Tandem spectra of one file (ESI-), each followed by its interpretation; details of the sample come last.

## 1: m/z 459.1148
strong (>30%): 116.9288 161.0246 [C9H5O3-] 297.0821 459.1096 [precursor]
medium (5-30%): 59.0138 [C2H3O2-] 71.0139 [C3H3O2-] 75.0088 [C2H3O3-] 89.0246 [C3H5O3-] 101.0246 [C4H5O3-] 113.0246 [C5H5O3-] 119.0352 [C4H7O4-] 133.0297 [C8H5O2-] 135.0454 [C8H7O2-] 179.0352 [C9H7O4-] 221.0456 [C11H9O5-] 281.0669 [C13H13O7-]
weak (<5%): 85.0297 162.0281
ID: The ion is C19H23O13-. (p = 0.99). Collision energy 27.5.

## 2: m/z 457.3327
strong (>30%): 457.3326 [precursor]
weak (<5%): 60.9931 [CHO3-] 395.3325 [C28H43O-] 411.3287 [C28H43O2-] 439.3225 [C29H43O3-]
ID: The ion is C29H45O4-. Likely class: Prenol lipids. (p = 0.98). Collision energy 27.5.

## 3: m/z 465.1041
strong (>30%): 125.0247 [C6H5O3-] 285.0406 [C15H9O6-] 303.0512 [C15H11O7-] 465.1035 [precursor]
medium (5-30%): 57.0345 [C3H5O-] 59.0138 137.0246 [C7H5O3-] 151.0040 152.0120 [C7H4O4-•] 153.0196 [C7H5O4-] 175.0404 [C10H7O3-] 177.0196 [C9H5O4-] 178.9989 199.0404 [C12H7O3-] 217.0509 [C12H9O4-] 241.0507 [C14H9O4-] 286.0445 303.1226
ID: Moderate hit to Taxifolin 7-glucoside, O=C1c2c(O)cc(OC3OC(CO)C(O)C(O)C3O)cc2OC(c2ccc(O)c(O)c2)C1O; C21H22O12 as [M-H]-. The formula is firmer than the structure. Class: Phenylpropanoids and polyketides > Flavonoids. Collision energy 27.5.

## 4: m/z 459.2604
strong (>30%): 59.0138 [C2H3O2-]
medium (5-30%): 61.9883 71.0139 [C3H3O2-] 73.0295 [C3H5O2-] 89.0245 [C3H5O3-] 101.0246 [C4H5O3-] 113.0246 [C5H5O3-] 399.2389 [C21H35O7-] 417.2491 [C21H37O8-]
weak (<5%): 83.0139 85.0296 [C4H5O2-] 119.0352 161.0457
ID: The ion is C23H39O9-. (p = 0.93). Collision energy 27.5.

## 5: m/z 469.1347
strong (>30%): 59.0138 [C2H3O2-] 131.0717 [C6H11O3-] 147.0454 [C9H7O2-] 165.0559 [C9H9O3-] 173.0822 [C8H13O4-] 207.0663 [C11H11O4-]
medium (5-30%): 71.0138 [C3H3O2-] 72.9932 [C2HO3-] 85.0660 [C5H9O-] 113.0612 [C6H9O2-] 119.0503 [C8H7O-] 148.0487 161.0245 [C9H5O3-] 187.0767 [C12H11O2-] 202.0632 215.0713 [C13H11O3-] 307.1183 [C16H19O6-] 409.1500
ID: Best formula C21H26O12 as [M-H]-; not identified further. Collision energy 27.5.

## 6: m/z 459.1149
strong (>30%): 116.9289 161.0247 [C9H5O3-] 297.0827 [C10H17O10-]
medium (5-30%): 59.0116 59.0149 [C2H3O2-] 71.0151 75.0100 89.0258 101.0258 113.0248 [C5H5O3-] 119.0352 [C4H7O4-] 133.0298 [C8H5O2-] 135.0455 [C8H7O2-] 162.0283 177.0558 [C10H9O3-] 179.0352 [C9H7O4-] 221.0454 [C11H9O5-] 281.0670 [C13H13O7-]
ID: The ion is C19H23O13-. (p = 0.99). Collision energy 27.5.

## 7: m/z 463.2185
strong (>30%): 71.0139 [C3H3O2-] 463.2184 [precursor]
medium (5-30%): 59.0138 [C2H3O2-] 73.0295 [C3H5O2-] 83.0140 [C4H3O2-] 85.0296 [C4H5O2-] 89.0246 [C3H5O3-] 99.0089 [C4H3O3-] 101.0246 [C4H5O3-] 113.0247 [C5H5O3-] 161.0458 [C6H9O5-] 209.1185 [C12H17O3-] 331.1762 [C16H27O7-]
weak (<5%): 55.0188 [C3H3O-] 95.0140 [C5H3O2-] 125.0247 [C6H5O3-] 159.0302 [C6H7O5-] 332.1796
ID: C21H35O11-; most likely C21H36O11 as [M-H]-. No structure assigned. Likely class: Prenol lipids. (p = 0.96). Collision energy 27.5.

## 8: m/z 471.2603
strong (>30%): 59.0138 [C2H3O2-] 471.2612 [precursor]
medium (5-30%): 61.9883 71.0139 [C3H3O2-] 89.0246 [C3H5O3-] 101.0246 [C4H5O3-] 113.0248 [C5H5O3-] 291.1967 [C18H27O3-]
weak (<5%): 85.0296 119.0352
ID: The ion is C24H39O9-. (p = 0.94). Collision energy 27.5.

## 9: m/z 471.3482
strong (>30%): 471.3469 [precursor]
medium (5-30%): 353.2852 [C25H37O-] 407.3325 [C29H43O-]
weak (<5%): 60.9931 [CHO3-] 61.9883 70.9130 72.9931 [C2HO3-] 97.0660 [C6H9O-] 351.2687 [C25H35O-] 354.2874 369.2802 [C25H37O2-] 383.2965 [C26H39O2-] 407.2835 408.3367 423.3283 [C29H43O2-] 425.3057 [C28H41O3-] 427.3217 [C28H43O3-] 453.3375 [C30H45O3-]
ID: The ion is C30H47O4-. Likely class: Prenol lipids. (p = 1.00). Collision energy 27.5.

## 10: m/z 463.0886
strong (>30%): 115.0040 [C4H3O4-] 175.0251 [C6H7O6-]
medium (5-30%): 59.0138 [C2H3O2-] 61.9884 71.0139 [C3H3O2-] 87.0089 [C3H3O3-] 89.0245 [C3H5O3-] 125.0247 [C6H5O3-] 135.0303 [C4H7O5-] 137.0246 [C7H5O3-] 177.0196 [C9H5O4-] 227.0926 327.0512 [C17H11O7-]
weak (<5%): 101.0247 113.0248 151.0042 176.0282 212.0693
ID: The ion is C21H19O12-. (p = 0.99). Collision energy 27.5.

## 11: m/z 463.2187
strong (>30%): 183.1391 [C11H19O2-] 463.2180 [precursor]
medium (5-30%): 59.0138 [C2H3O2-] 71.0139 [C3H3O2-] 89.0246 [C3H5O3-] 101.0246 [C4H5O3-] 165.1287 [C11H17O-] 184.1426 227.1290 [C12H19O4-] 253.0929 [C9H17O8-]
weak (<5%): 61.9883 113.0247
ID: C21H35O11-; most likely C21H36O11 as [M-H]-. No structure assigned. (p = 0.97). Collision energy 27.5.

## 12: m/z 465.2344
strong (>30%): 59.0138 [C2H3O2-]
medium (5-30%): 71.0139 [C3H3O2-] 89.0246 [C3H5O3-]
weak (<5%): 101.0246 113.0247 119.0352 [C4H7O4-] 179.0563 [C6H11O6-] 405.2134
ID: The ion is C21H37O11-. (p = 0.99). Collision energy 27.5.

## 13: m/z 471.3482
strong (>30%): 407.3322 [C29H43O-] 471.3525 [precursor]
medium (5-30%): 60.9931 [CHO3-] 69.0346 [C4H5O-] 97.0660 [C6H9O-] 391.3009 [C28H39O-] 408.3356 409.3510 423.3340 427.3665 441.3411 453.3389 [C30H45O3-] 454.3405
weak (<5%): 61.9883 71.0504 437.3060 [C29H41O3-] 439.3222 [C29H43O3-] 451.3212
ID: The ion is C30H47O4-. Likely class: Prenol lipids. (p = 1.00). Collision energy 27.5.

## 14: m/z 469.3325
strong (>30%): 469.3325 [precursor]
medium (5-30%): 425.3428 [C29H45O2-]
weak (<5%): 57.0346 [C3H5O-] 83.0503 [C5H7O-] 405.3175 [C29H41O-] 407.3333 [C29H43O-] 421.3135 423.3276 [C29H43O2-] 424.3297 426.3465
ID: The ion is C30H45O4-. (p = 1.00). Collision energy 27.5.

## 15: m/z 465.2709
strong (>30%): 59.0138 [C2H3O2-] 465.2703 [precursor]
medium (5-30%): 71.0139 [C3H3O2-] 73.0295 [C3H5O2-] 85.0296 [C4H5O2-] 101.0246 [C4H5O3-] 113.0247 [C5H5O3-]
weak (<5%): 55.0188 61.9883 83.0139 [C4H3O2-] 88.9882 89.0245 95.0142 99.0090 161.0460 405.2494 [C20H37O8-] 447.2596 [C22H39O9-]
ID: C22H41O10-; most likely C22H42O10 as [M-H]-. No structure assigned. (p = 0.99). Collision energy 27.5.

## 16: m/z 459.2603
strong (>30%): 59.0138 [C2H3O2-]
medium (5-30%): 61.9883 71.0139 [C3H3O2-] 101.0246 [C4H5O3-] 399.2391 [C21H35O7-] 417.2496 [C21H37O8-]
weak (<5%): 73.0296 85.0296 [C4H5O2-] 89.0246 [C3H5O3-] 113.0246 [C5H5O3-] 161.0458 [C6H9O5-] 400.2424
ID: The ion is C23H39O9-. (p = 0.93). Collision energy 27.5.

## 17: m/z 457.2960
strong (>30%): 457.2961 [precursor]
medium (5-30%): 413.3062 [C27H41O3-]
weak (<5%): 59.0138 [C2H3O2-] 61.9883 125.0611 [C7H9O2-] 295.2284 395.2945 411.2897 [C27H39O3-] 414.3105
ID: Tentative composition C28H41O5-. (p = 0.73). Collision energy 27.5.

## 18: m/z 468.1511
strong (>30%): 133.0297 [C8H5O2-] 161.0246 [C9H5O3-] 468.1512 [precursor]
medium (5-30%): 59.0138 [C2H3O2-] 135.0454 [C8H7O2-] 138.0199 [C6H4NO3-] 162.0280 179.0352 [C9H7O4-] 432.1151
weak (<5%): 61.9883 71.0139 89.0246 101.0246 163.0404 221.0457 251.0555 281.0668 [C13H13O7-]
ID: Tentative composition C21H26NO11-. (p = 0.59). Collision energy 27.5.

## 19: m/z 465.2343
strong (>30%): 59.0138 [C2H3O2-] 61.9883 71.0139 [C3H3O2-] 89.0246 [C3H5O3-] 405.2132 [C19H33O9-]
medium (5-30%): 75.0088 85.0296 [C4H5O2-] 101.0246 [C4H5O3-] 113.0247 [C5H5O3-] 119.0352 [C4H7O4-] 125.0247 [C6H5O3-] 151.0040 153.0197 161.0249 161.0458 [C6H9O5-] 179.0564 [C6H11O6-] 243.1600 406.2169
ID: Level 3: related to the [M+HCOO]- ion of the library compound, CC(O)C=CC1(O)C(C)C(OC2OC(CO)C(O)C(O)C2O)C(O)CC1(C)C, with +CH2 (+14.0157 Da). Ion C21H37O11-, neutral C20H36O9. Treat the relationship as a lead only. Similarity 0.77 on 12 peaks. Collision energy 27.5.

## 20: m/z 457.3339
strong (>30%): 457.3333 [precursor]
weak (<5%): 57.0345 [C3H5O-] 69.0347 [C4H5O-] 413.2978 413.3438 [C28H45O2-] 414.3486
ID: The ion is C29H45O4-. Likely class: Steroids and steroid derivatives. (p = 1.00). Collision energy 27.5.

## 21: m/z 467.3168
strong (>30%): 423.3268 [C29H43O2-] 467.3167 [precursor]
medium (5-30%): 424.3301
ID: The ion is C30H43O4-. (p = 0.91). Collision energy 27.5.

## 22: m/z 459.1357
strong (>30%): 73.0295 [C3H5O2-] 117.0196 [C4H5O4-] 341.1090 [C12H21O11-]
medium (5-30%): 59.0138 [C2H3O2-] 71.0139 [C3H3O2-] 89.0245 [C3H5O3-] 99.0090 [C4H3O3-] 101.0246 [C4H5O3-] 113.0248 [C5H5O3-] 119.0351 [C4H7O4-] 179.0564 [C6H11O6-]
weak (<5%): 85.0295 116.9289 118.0233 118.0511 161.0458 279.1083 [C11H19O8-] 342.1135
ID: The ion is C16H27O15-. (p = 0.98). Collision energy 27.5.

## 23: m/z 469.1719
strong (>30%): 57.0345 [C3H5O-] 99.0453 [C5H7O2-] 148.0533 [C9H8O2-•] 163.0767 [C10H11O2-]
medium (5-30%): 59.0138 [C2H3O2-] 61.9883 71.0139 [C3H3O2-] 101.0246 [C4H5O3-] 125.0247 [C6H5O3-] 149.0568 164.0798
weak (<5%): 85.0296 111.0091 113.0247 151.0876 161.0457 [C6H9O5-] 167.0350
ID: The ion is C22H29O11-. Likely class: Saccharolipids. (p = 1.00). Collision energy 27.5.

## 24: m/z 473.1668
strong (>30%): 59.0138 [C2H3O2-] 71.0139 [C3H3O2-] 249.0616 [C9H13O8-] 429.1766 [C20H29O10-] 473.1693 [precursor]
medium (5-30%): 61.9884 72.9932 [C2HO3-] 73.0295 [C3H5O2-] 75.0088 [C2H3O3-] 85.0296 [C4H5O2-] 87.0089 [C3H3O3-] 89.0246 [C3H5O3-] 99.0090 [C4H3O3-] 101.0245 [C4H5O3-] 113.0247 [C5H5O3-] 135.1184 [C10H15-] 179.1080 [C11H15O2-] 267.0718 [C9H15O9-]
ID: The ion is C21H29O12-. (p = 1.00). Collision energy 27.5.

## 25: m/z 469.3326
strong (>30%): 469.3323 [precursor]
weak (<5%): 219.1387 [C14H19O2-] 233.1545 [C15H21O2-] 339.2327 [C23H31O2-] 354.2558 [C24H34O2-•] 386.2464 [C24H34O4-•] 451.3213 [C30H43O3-]
ID: The ion is C30H45O4-. (p = 1.00). Collision energy 27.5.

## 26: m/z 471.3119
strong (>30%): 471.3112 [precursor]
weak (<5%): 57.0345 [C3H5O-] 69.0346 [C4H5O-] 339.2701 [C24H35O-] 409.3121 [C28H41O2-] 427.3220 [C28H43O3-]
ID: C29H43O5-; most likely C29H44O5 as [M-H]-. No structure assigned. (p = 0.97). Collision energy 27.5.
Structure candidates for C29H44O5 [M-H]-, most likely first: 13% CC(=O)C1CCC2(C(=O)O)CCC3(C)C(CCC4C5(C)CCC(=O)C(C)(C)C5C(O)CC43C)C12; 7% CC(=O)C1CCC2(C(=O)O)CCC3(C)C(CCC4C5(C)CC(O)C(=O)C(C)(C)C5CCC43C)C12; 3% CC(=O)C1CCC2(C)C(CC=C3C4CC(C)(C)CCC4(C(=O)O)CCC32C)C1(C)CCC(=O)O; 77% other

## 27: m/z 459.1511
strong (>30%): 134.0376 [C8H6O2-•] 160.0168 175.0403 [C10H7O3-] 193.0508 [C10H9O4-] 459.1509 [precursor]
medium (5-30%): 59.0138 [C2H3O2-] 71.0138 [C3H3O2-] 101.0246 [C4H5O3-] 132.0220 161.0236 176.0439
weak (<5%): 85.0297 89.0246 [C3H5O3-] 121.0509 [C4H9O4-] 133.0302 149.0611 [C9H9O2-] 194.0542 235.0612 [C12H11O5-]
ID: C20H27O12-; most likely C20H28O12 as [M-H]-. No structure assigned. Likely class: Fatty Acyls. (p = 1.00). Collision energy 27.5.
Structure candidates for C20H28O12 [M-H]-, most likely first: 19% COc1cc(C=CC(=O)OCC2OC(OCC(O)C(O)CO)C(O)C(O)C2O)ccc1O (in silico); 81% other

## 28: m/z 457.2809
strong (>30%): 59.0138 [C2H3O2-] 457.2816 [precursor]
medium (5-30%): 61.9883 71.0139 [C3H3O2-] 85.0297 [C4H5O2-] 89.0245 [C3H5O3-] 101.0246 [C4H5O3-] 113.0248 [C5H5O3-] 277.2172 [C18H29O2-] 295.2279
weak (<5%): 58.0060 72.9930 [C2HO3-] 73.0296 [C3H5O2-] 83.0138 [C4H3O2-] 95.0140 [C5H3O2-] 119.0353 [C4H7O4-] 223.1707 397.2751
ID: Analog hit: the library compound | C=C1C(OC2OC(CO)C(O)C(O)C2O)CC2C(C)(C)C(O)CCC2(C)C1CCC(C)=CCO | [M-H]- | delta -26.0157 | -C2H2. So [M-H]- of C24H42O8. Probably C2H2 fewer; the site is not known. The scaffold is a hypothesis. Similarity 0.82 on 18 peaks. Collision energy 27.5.

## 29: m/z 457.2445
strong (>30%): 59.0138 [C2H3O2-]
medium (5-30%): 61.9883 71.0139 [C3H3O2-] 73.0295 [C3H5O2-] 89.0246 [C3H5O3-] 101.0246 [C4H5O3-] 113.0247 [C5H5O3-] 119.0352
weak (<5%): 83.0139 85.0296 [C4H5O2-] 161.0457 [C6H9O5-] 179.0567
ID: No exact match. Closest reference: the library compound, CC1=CC2C(CC1OC1OC(CO)C(O)C(O)C1O)C(C)CC(=O)C2C(C)C ([M+HCOO]- 443.2287), shifted by +14.0157 (+CH2). That gives C22H36O7 ([M+HCOO]-). Likely change: one more CH2 (methylated form or homolog). The link is tentative. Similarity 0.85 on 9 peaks. Collision energy 27.5.

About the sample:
Organism listed for the study: Ziziphus jujuba
Instrument: Q Exactive
Study: Reference metabolome of Ziziphus jujuba, several tissues, redundant spectra removed
